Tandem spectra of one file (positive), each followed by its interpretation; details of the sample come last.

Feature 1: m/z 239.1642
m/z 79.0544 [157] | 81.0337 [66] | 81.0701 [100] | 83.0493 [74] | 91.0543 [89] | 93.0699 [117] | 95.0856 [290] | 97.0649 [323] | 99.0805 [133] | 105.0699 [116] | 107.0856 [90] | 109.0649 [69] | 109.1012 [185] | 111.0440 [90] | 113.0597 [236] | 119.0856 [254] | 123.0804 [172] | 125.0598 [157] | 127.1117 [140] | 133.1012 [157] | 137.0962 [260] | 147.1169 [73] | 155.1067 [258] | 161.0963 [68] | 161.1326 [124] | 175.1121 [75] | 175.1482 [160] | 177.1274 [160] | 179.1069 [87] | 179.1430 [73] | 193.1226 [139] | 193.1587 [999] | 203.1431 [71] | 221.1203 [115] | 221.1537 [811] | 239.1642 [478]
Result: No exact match. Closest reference: 5-(6-Methyl-6-hydroxyheptyl)furan-2(5H)-one, CC(C)(O)CCCCCC1C=CC(=O)O1 ([M+H-H2O]+ 195.1380), shifted by +44.0262 (+C2H4O). 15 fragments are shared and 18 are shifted. That gives C14H23O3+. The link is tentative. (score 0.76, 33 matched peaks). Retention time: 6.1 min.
Peaks:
- m/z 79.0544 C6H7+
- m/z 81.0701 C6H9+
- m/z 83.0493 C5H7O+
- m/z 93.0699 C7H9+
- m/z 95.0856 C7H11+
- m/z 97.0649 C6H9O+
- m/z 99.0805 C6H11O+
- m/z 105.0699 C8H9+
- m/z 107.0856 C8H11+
- m/z 109.0649 C7H9O+
- m/z 109.1012 C8H13+
- m/z 111.0440 C6H7O2+
- m/z 113.0597 C6H9O2+
- m/z 119.0856 C9H11+
- m/z 123.0804 C8H11O+
- m/z 125.0598 C7H9O2+
- m/z 127.1117 C8H15O+
- m/z 133.1012 C10H13+
- m/z 137.0962 C9H13O+
- m/z 147.1169 C11H15+ loss of C3H8O3
- m/z 155.1067 C9H15O2+ loss of C5H8O
- m/z 161.0963 C11H13O+ loss of C3H10O2
- m/z 175.1121 C12H15O+ loss of C2H8O2
- m/z 177.1274 C12H17O+ loss of C2H6O2
- m/z 179.1069 C11H15O2+ loss of C3H8O
- m/z 179.1430 C12H19O+ loss of C2H4O2
- m/z 193.1226 C12H17O2+ loss of C2H6O
- m/z 193.1587 C13H21O+ loss of CH2O2
- m/z 203.1431 C14H19O+ loss of 2 H2O
- m/z 221.1537 C14H21O2+ loss of H2O
- m/z 239.1642 precursor

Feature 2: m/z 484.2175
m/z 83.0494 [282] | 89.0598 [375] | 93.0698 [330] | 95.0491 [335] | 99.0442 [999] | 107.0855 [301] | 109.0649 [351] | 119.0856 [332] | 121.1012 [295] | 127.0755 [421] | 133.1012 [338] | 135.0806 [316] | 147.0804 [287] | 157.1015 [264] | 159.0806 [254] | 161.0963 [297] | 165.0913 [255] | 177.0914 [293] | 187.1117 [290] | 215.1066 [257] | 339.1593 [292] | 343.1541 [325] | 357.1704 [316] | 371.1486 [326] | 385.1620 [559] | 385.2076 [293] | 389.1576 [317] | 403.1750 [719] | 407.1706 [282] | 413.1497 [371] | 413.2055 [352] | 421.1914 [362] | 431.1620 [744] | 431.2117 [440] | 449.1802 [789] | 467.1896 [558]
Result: Composition C23H34NO10+; not identified further. Retention time: 6.1 min.
Peaks:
- m/z 83.0494 C5H7O+
- m/z 89.0598 C4H9O2+
- m/z 93.0698 C7H9+
- m/z 95.0491 C6H7O+
- m/z 99.0442 C5H7O2+
- m/z 107.0855 C8H11+
- m/z 109.0649 C7H9O+
- m/z 119.0856 C9H11+
- m/z 121.1012 C9H13+
- m/z 127.0755 C7H11O2+
- m/z 133.1012 C10H13+
- m/z 135.0806 C9H11O+
- m/z 147.0804 C10H11O+
- m/z 157.1015 C12H13+
- m/z 159.0806 C11H11O+
- m/z 161.0963 C11H13O+
- m/z 165.0913 C10H13O2+
- m/z 177.0914 C11H13O2+
- m/z 187.1117 C13H15O+
- m/z 215.1066 C14H15O2+
- m/z 339.1593 C21H23O4+
- m/z 343.1541 C20H23O5+
- m/z 357.1704 C21H25O5+
- m/z 371.1486 C21H23O6+
- m/z 403.1750 C22H27O7+ loss of CH7NO3
- m/z 407.1706 C21H27O8+ loss of C2H7NO2
- m/z 413.2055 C20H31NO8+•
- m/z 449.1802 C23H29O9+ loss of H2O + NH3

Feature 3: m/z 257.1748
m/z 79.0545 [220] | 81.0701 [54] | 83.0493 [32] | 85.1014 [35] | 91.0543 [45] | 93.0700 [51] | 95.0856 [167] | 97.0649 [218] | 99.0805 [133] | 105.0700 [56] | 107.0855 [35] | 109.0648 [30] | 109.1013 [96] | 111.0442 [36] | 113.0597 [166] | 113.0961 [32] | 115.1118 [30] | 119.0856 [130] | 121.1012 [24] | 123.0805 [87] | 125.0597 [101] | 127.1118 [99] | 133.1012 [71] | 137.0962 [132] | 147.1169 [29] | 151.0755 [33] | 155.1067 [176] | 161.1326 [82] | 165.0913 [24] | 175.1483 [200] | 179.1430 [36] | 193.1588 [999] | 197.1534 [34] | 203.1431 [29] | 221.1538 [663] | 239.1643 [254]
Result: Composition C14H25O4+; not identified further. Retention time: 6.1 min.
Peaks:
- m/z 79.0545 C6H7+
- m/z 81.0701 C6H9+
- m/z 91.0543 C7H7+
- m/z 93.0700 C7H9+
- m/z 95.0856 C7H11+
- m/z 97.0649 C6H9O+
- m/z 99.0805 C6H11O+
- m/z 105.0700 C8H9+
- m/z 109.1013 C8H13+
- m/z 113.0597 C6H9O2+
- m/z 119.0856 C9H11+
- m/z 123.0805 C8H11O+
- m/z 125.0597 C7H9O2+
- m/z 127.1118 C8H15O+
- m/z 133.1012 C10H13+
- m/z 137.0962 C9H13O+
- m/z 155.1067 C9H15O2+
- m/z 161.1326 C12H17+ loss of C2H8O4
- m/z 175.1483 C13H19+ loss of CH6O4
- m/z 193.1588 C13H21O+ loss of CH2O2 + H2O
- m/z 221.1538 C14H21O2+ loss of 2 H2O
- m/z 239.1643 C14H23O3+ loss of H2O

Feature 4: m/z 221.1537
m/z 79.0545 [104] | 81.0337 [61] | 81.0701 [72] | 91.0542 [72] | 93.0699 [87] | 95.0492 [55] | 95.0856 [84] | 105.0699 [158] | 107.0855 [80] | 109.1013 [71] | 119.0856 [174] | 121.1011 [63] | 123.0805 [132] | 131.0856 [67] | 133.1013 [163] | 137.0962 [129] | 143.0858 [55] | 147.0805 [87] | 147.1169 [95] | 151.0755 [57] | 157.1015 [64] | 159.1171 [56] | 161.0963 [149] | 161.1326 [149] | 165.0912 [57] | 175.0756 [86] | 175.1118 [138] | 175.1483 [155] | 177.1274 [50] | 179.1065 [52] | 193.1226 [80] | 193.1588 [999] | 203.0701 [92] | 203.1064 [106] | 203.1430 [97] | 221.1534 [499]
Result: Composition C14H21O2+; not identified further. Possibly an in-source product of scan 1. Retention time: 6.1 min.
Peaks:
- m/z 79.0545 C6H7+
- m/z 81.0337 C5H5O+
- m/z 81.0701 C6H9+
- m/z 91.0542 C7H7+
- m/z 93.0699 C7H9+
- m/z 95.0492 C6H7O+
- m/z 95.0856 C7H11+
- m/z 105.0699 C8H9+
- m/z 107.0855 C8H11+
- m/z 109.1013 C8H13+
- m/z 119.0856 C9H11+
- m/z 121.1011 C9H13+
- m/z 123.0805 C8H11O+ loss of C6H10O
- m/z 131.0856 C10H11+ loss of C4H10O2
- m/z 133.1013 C10H13+ loss of C4H8O2
- m/z 137.0962 C9H13O+ loss of C5H8O
- m/z 143.0858 C11H11+ loss of C3H10O2
- m/z 147.0805 C10H11O+ loss of C4H10O
- m/z 147.1169 C11H15+ loss of C3H6O2
- m/z 151.0755 C9H11O2+ loss of C5H10
- m/z 157.1015 C12H13+ loss of C2H8O2
- m/z 159.1171 C12H15+ loss of C2H6O2
- m/z 161.0963 C11H13O+ loss of C3H8O
- m/z 161.1326 C12H17+ loss of C2H4O2
- m/z 165.0912 C10H13O2+ loss of C4H8
- m/z 175.1118 C12H15O+ loss of C2H6O
- m/z 175.1483 C13H19+ loss of CH2O2
- m/z 177.1274 C12H17O+ loss of C2H4O
- m/z 179.1065 C11H15O2+ loss of C3H6
- m/z 193.1226 C12H17O2+ loss of C2H4
- m/z 193.1588 C13H21O+ loss of CO
- m/z 203.1430 C14H19O+ loss of H2O
- m/z 221.1534 precursor

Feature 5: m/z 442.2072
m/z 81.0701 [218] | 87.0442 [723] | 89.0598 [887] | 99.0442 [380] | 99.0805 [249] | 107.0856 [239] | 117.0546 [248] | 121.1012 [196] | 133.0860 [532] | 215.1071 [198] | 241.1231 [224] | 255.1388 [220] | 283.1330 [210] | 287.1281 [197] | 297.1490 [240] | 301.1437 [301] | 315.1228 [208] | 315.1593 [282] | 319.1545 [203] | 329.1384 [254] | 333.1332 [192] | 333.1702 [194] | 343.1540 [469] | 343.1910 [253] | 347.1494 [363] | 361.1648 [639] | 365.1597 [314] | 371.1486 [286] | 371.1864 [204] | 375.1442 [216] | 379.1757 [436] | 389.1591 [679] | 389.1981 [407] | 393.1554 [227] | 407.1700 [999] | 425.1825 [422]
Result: C21H32NO9+; most likely C21H28O9 as [M+NH4]+. No structure assigned. Retention time: 6.1 min.
Peaks:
- m/z 81.0701 C6H9+
- m/z 87.0442 C4H7O2+
- m/z 89.0598 C4H9O2+
- m/z 99.0442 C5H7O2+
- m/z 99.0805 C6H11O+
- m/z 107.0856 C8H11+
- m/z 117.0546 C5H9O3+
- m/z 121.1012 C9H13+
- m/z 133.0860 C6H13O3+
- m/z 215.1071 C14H15O2+
- m/z 241.1231 C16H17O2+
- m/z 283.1330 C18H19O3+
- m/z 297.1490 C19H21O3+
- m/z 301.1437 C18H21O4+
- m/z 315.1228 C18H19O5+
- m/z 315.1593 C19H23O4+
- m/z 319.1545 C18H23O5+
- m/z 329.1384 C19H21O5+
- m/z 333.1332 C18H21O6+
- m/z 333.1702 C19H25O5+
- m/z 343.1540 C20H23O5+ loss of CH9NO4
- m/z 347.1494 C19H23O6+ loss of C2H9NO3
- m/z 361.1648 C20H25O6+ loss of CH7NO3
- m/z 365.1597 C19H25O7+ loss of C2H7NO2
- m/z 371.1486 C21H23O6+ loss of H9NO3
- m/z 375.1442 C20H23O7+ loss of CH9NO2
- m/z 379.1757 C20H27O7+ loss of CH5NO2
- m/z 389.1591 C21H25O7+ loss of 2 H2O + NH3
- m/z 393.1554 C20H25O8+ loss of CH7NO
- m/z 407.1700 C21H27O8+ loss of H2O + NH3

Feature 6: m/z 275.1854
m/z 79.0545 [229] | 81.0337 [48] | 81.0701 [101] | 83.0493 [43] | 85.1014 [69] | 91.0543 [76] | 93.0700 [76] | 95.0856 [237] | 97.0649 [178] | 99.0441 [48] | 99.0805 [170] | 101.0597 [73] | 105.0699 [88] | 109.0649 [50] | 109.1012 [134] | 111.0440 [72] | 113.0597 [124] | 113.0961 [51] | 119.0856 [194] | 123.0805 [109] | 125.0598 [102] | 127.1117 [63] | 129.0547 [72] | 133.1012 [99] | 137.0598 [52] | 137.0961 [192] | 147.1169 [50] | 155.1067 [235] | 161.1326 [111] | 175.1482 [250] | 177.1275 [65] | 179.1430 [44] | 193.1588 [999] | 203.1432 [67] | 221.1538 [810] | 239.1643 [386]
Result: C14H27O5+; most likely C14H26O5 as [M+H]+. No structure assigned. Retention time: 6.1 min.
Peaks:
- m/z 79.0545 C6H7+
- m/z 81.0337 C5H5O+
- m/z 81.0701 C6H9+
- m/z 83.0493 C5H7O+
- m/z 85.1014 C6H13+
- m/z 91.0543 C7H7+
- m/z 93.0700 C7H9+
- m/z 95.0856 C7H11+
- m/z 97.0649 C6H9O+
- m/z 99.0441 C5H7O2+
- m/z 99.0805 C6H11O+
- m/z 101.0597 C5H9O2+
- m/z 105.0699 C8H9+
- m/z 109.0649 C7H9O+
- m/z 109.1012 C8H13+
- m/z 111.0440 C6H7O2+
- m/z 113.0597 C6H9O2+
- m/z 113.0961 C7H13O+
- m/z 119.0856 C9H11+
- m/z 123.0805 C8H11O+
- m/z 125.0598 C7H9O2+
- m/z 127.1117 C8H15O+
- m/z 129.0547 C6H9O3+
- m/z 133.1012 C10H13+
- m/z 137.0598 C8H9O2+
- m/z 137.0961 C9H13O+
- m/z 147.1169 C11H15+
- m/z 155.1067 C9H15O2+
- m/z 161.1326 C12H17+
- m/z 175.1482 C13H19+
- m/z 177.1275 C12H17O+ loss of C2H10O4
- m/z 179.1430 C12H19O+ loss of C2H8O4
- m/z 193.1588 C13H21O+ loss of CH6O4
- m/z 203.1432 C14H19O+ loss of H8O4
- m/z 221.1538 C14H21O2+ loss of 3 H2O
- m/z 239.1643 C14H23O3+ loss of 2 H2O

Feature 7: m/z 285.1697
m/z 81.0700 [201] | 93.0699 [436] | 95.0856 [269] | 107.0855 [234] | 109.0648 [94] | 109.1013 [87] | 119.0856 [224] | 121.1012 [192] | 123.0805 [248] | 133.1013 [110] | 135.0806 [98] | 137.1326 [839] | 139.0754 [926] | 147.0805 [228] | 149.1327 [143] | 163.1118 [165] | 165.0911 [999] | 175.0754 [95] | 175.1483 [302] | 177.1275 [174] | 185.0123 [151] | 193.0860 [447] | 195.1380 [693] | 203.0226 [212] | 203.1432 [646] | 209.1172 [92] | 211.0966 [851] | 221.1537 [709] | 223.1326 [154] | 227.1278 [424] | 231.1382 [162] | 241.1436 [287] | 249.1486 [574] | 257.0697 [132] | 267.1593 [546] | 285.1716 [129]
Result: Composition C15H25O5+; not identified further. Retention time: 6.1 min.
Peaks:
- m/z 81.0700 C6H9+
- m/z 93.0699 C7H9+
- m/z 95.0856 C7H11+
- m/z 107.0855 C8H11+
- m/z 109.0648 C7H9O+
- m/z 109.1013 C8H13+
- m/z 119.0856 C9H11+
- m/z 121.1012 C9H13+
- m/z 123.0805 C8H11O+
- m/z 133.1013 C10H13+
- m/z 135.0806 C9H11O+
- m/z 137.1326 C10H17+
- m/z 139.0754 C8H11O2+
- m/z 147.0805 C10H11O+
- m/z 149.1327 C11H17+
- m/z 163.1118 C11H15O+
- m/z 165.0911 C10H13O2+
- m/z 175.1483 C13H19+
- m/z 177.1275 C12H17O+
- m/z 195.1380 C12H19O2+ loss of C3H6O3
- m/z 203.1432 C14H19O+ loss of CH6O4
- m/z 209.1172 C12H17O3+ loss of C3H8O2
- m/z 211.0966 C11H15O4+ loss of C4H10O
- m/z 221.1537 C14H21O2+ loss of CH2O2 + H2O
- m/z 223.1326 C13H19O3+ loss of C2H6O2
- m/z 227.1278 C12H19O4+ loss of C3H6O
- m/z 231.1382 C15H19O2+ loss of 3 H2O
- m/z 241.1436 C13H21O4+ loss of C2H4O
- m/z 249.1486 C15H21O3+ loss of 2 H2O
- m/z 267.1593 C15H23O4+ loss of H2O
- m/z 285.1716 precursor

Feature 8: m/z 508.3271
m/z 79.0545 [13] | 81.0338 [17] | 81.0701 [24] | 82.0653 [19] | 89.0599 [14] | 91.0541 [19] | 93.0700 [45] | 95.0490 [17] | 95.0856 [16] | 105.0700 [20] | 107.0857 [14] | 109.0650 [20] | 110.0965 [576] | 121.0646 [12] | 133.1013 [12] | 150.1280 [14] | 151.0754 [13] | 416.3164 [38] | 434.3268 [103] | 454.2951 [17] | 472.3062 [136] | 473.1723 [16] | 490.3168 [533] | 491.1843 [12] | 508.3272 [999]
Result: Composition C28H46NO7+; not identified further. Retention time: 6.2 min.
Peaks:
- m/z 81.0701 C6H9+
- m/z 93.0700 C7H9+
- m/z 110.0965 C7H12N+
- m/z 416.3164 C26H42NO3+ loss of C2H4O4
- m/z 434.3268 C26H44NO4+ loss of C2H2O3
- m/z 472.3062 C28H42NO5+ loss of 2 H2O
- m/z 490.3168 C28H44NO6+ loss of H2O
- m/z 508.3272 precursor

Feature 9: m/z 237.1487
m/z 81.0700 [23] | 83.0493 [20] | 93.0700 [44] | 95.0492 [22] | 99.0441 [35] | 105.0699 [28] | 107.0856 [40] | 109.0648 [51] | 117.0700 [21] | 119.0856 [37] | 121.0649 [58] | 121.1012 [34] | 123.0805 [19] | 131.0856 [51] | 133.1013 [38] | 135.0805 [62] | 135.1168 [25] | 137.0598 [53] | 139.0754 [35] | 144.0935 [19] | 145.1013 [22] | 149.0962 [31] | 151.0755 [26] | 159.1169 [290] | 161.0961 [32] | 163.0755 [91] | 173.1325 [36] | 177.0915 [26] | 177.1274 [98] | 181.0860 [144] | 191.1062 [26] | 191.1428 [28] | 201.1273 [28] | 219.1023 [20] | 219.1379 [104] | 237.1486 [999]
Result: C14H21O3+; most likely C14H20O3 as [M+H]+. No structure assigned. Retention time: 6.2 min.
Peaks:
- m/z 81.0700 C6H9+
- m/z 83.0493 C5H7O+
- m/z 93.0700 C7H9+
- m/z 95.0492 C6H7O+
- m/z 99.0441 C5H7O2+
- m/z 105.0699 C8H9+
- m/z 107.0856 C8H11+
- m/z 109.0648 C7H9O+
- m/z 117.0700 C9H9+
- m/z 119.0856 C9H11+
- m/z 121.0649 C8H9O+
- m/z 121.1012 C9H13+
- m/z 123.0805 C8H11O+
- m/z 131.0856 C10H11+
- m/z 133.1013 C10H13+
- m/z 135.0805 C9H11O+
- m/z 135.1168 C10H15+
- m/z 137.0598 C8H9O2+
- m/z 139.0754 C8H11O2+ loss of C6H10O
- m/z 145.1013 C11H13+ loss of C3H8O3
- m/z 149.0962 C10H13O+ loss of C4H8O2
- m/z 151.0755 C9H11O2+ loss of C5H10O
- m/z 159.1169 C12H15+ loss of C2H6O3
- m/z 161.0961 C11H13O+ loss of C3H8O2
- m/z 163.0755 C10H11O2+ loss of C4H10O
- m/z 173.1325 C13H17+ loss of CH2O2 + H2O
- m/z 177.0915 C11H13O2+ loss of C3H8O
- m/z 177.1274 C12H17O+ loss of C2H4O2
- m/z 181.0860 C10H13O3+ loss of C4H8
- m/z 191.1062 C12H15O2+ loss of C2H6O
- m/z 191.1428 C13H19O+ loss of CH2O2
- m/z 201.1273 C14H17O+ loss of 2 H2O
- m/z 219.1379 C14H19O2+ loss of H2O
- m/z 237.1486 precursor

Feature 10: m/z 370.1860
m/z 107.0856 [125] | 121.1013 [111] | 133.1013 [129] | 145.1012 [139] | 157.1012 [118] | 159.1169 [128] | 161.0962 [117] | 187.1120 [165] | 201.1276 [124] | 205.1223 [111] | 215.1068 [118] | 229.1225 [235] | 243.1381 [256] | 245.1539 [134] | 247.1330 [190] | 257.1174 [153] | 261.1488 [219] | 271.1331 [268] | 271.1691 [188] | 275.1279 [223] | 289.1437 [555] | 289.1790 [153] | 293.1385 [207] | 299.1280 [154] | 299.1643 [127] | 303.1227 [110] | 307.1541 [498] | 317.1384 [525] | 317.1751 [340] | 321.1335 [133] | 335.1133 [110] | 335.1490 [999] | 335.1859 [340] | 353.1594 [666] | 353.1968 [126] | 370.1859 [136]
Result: C18H28NO7+; most likely C18H24O7 as [M+NH4]+. No structure assigned. Retention time: 6.2 min.
Peaks:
- m/z 107.0856 C8H11+
- m/z 121.1013 C9H13+
- m/z 133.1013 C10H13+
- m/z 145.1012 C11H13+
- m/z 157.1012 C12H13+
- m/z 159.1169 C12H15+
- m/z 161.0962 C11H13O+
- m/z 187.1120 C13H15O+
- m/z 201.1276 C14H17O+
- m/z 205.1223 C13H17O2+
- m/z 229.1225 C15H17O2+
- m/z 243.1381 C16H19O2+
- m/z 245.1539 C16H21O2+
- m/z 247.1330 C15H19O3+
- m/z 257.1174 C16H17O3+
- m/z 261.1488 C16H21O3+
- m/z 271.1331 C17H19O3+ loss of CH9NO4
- m/z 275.1279 C16H19O4+ loss of C2H9NO3
- m/z 289.1437 C17H21O4+ loss of CH7NO3
- m/z 293.1385 C16H21O5+ loss of C2H7NO2
- m/z 299.1280 C18H19O4+ loss of H9NO3
- m/z 303.1227 C17H19O5+ loss of CH9NO2
- m/z 307.1541 C17H23O5+ loss of CH5NO2
- m/z 317.1384 C18H21O5+ loss of 2 H2O + NH3
- m/z 321.1335 C17H21O6+ loss of CH7NO
- m/z 335.1490 C18H23O6+ loss of H2O + NH3
- m/z 353.1594 C18H25O7+ loss of NH3
- m/z 370.1859 precursor

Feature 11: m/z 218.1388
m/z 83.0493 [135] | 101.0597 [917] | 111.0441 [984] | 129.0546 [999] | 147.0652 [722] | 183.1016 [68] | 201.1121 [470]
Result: Composition C10H20NO4+; not identified further. Retention time: 6.2 min.
Peaks:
- m/z 83.0493 C5H7O+
- m/z 101.0597 C5H9O2+
- m/z 111.0441 C6H7O2+
- m/z 129.0546 C6H9O3+ loss of C4H11NO
- m/z 147.0652 C6H11O4+ loss of C4H9N
- m/z 183.1016 C10H15O3+ loss of H2O + NH3
- m/z 201.1121 C10H17O4+ loss of NH3

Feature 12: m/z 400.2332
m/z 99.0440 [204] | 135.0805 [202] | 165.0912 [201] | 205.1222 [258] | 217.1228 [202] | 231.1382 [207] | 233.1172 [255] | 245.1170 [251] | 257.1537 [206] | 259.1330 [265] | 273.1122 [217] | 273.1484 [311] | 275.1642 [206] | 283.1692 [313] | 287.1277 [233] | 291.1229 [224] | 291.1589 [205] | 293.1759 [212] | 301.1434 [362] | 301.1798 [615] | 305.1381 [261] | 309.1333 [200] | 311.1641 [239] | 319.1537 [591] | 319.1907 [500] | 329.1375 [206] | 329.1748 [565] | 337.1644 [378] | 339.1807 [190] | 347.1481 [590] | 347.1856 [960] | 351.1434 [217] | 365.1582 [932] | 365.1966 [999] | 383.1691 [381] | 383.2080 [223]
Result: C20H34NO7+; most likely C20H30O7 as [M+NH4]+. No structure assigned. Retention time: 6.2 min.
Peaks:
- m/z 99.0440 C5H7O2+
- m/z 135.0805 C9H11O+
- m/z 165.0912 C10H13O2+
- m/z 205.1222 C13H17O2+
- m/z 217.1228 C14H17O2+
- m/z 257.1537 C17H21O2+
- m/z 273.1484 C17H21O3+
- m/z 275.1642 C17H23O3+
- m/z 283.1692 C19H23O2+
- m/z 287.1277 C17H19O4+
- m/z 291.1589 C17H23O4+
- m/z 301.1434 C18H21O4+ loss of C2H13NO3
- m/z 301.1798 C19H25O3+ loss of CH9NO4
- m/z 305.1381 C17H21O5+ loss of C3H13NO2
- m/z 311.1641 C20H23O3+ loss of H11NO4
- m/z 319.1537 C18H23O5+ loss of C2H11NO2
- m/z 319.1907 C19H27O4+ loss of CH7NO3
- m/z 329.1748 C20H25O4+ loss of H9NO3
- m/z 337.1644 C18H25O6+ loss of C2H9NO
- m/z 339.1807 C18H27O6+ loss of C2H7NO
- m/z 347.1856 C20H27O5+ loss of 2 H2O + NH3
- m/z 365.1966 C20H29O6+ loss of H2O + NH3

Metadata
Source given for the study: environmental samples
MS platform: Q Exactive
Study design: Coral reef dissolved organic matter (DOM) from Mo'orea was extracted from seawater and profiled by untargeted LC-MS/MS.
Setting: coral reef, Mo'orea
Material: seawater DOM (PPL extract)
Method: Q Exactive LC-MS/MS, PPL extract
Study: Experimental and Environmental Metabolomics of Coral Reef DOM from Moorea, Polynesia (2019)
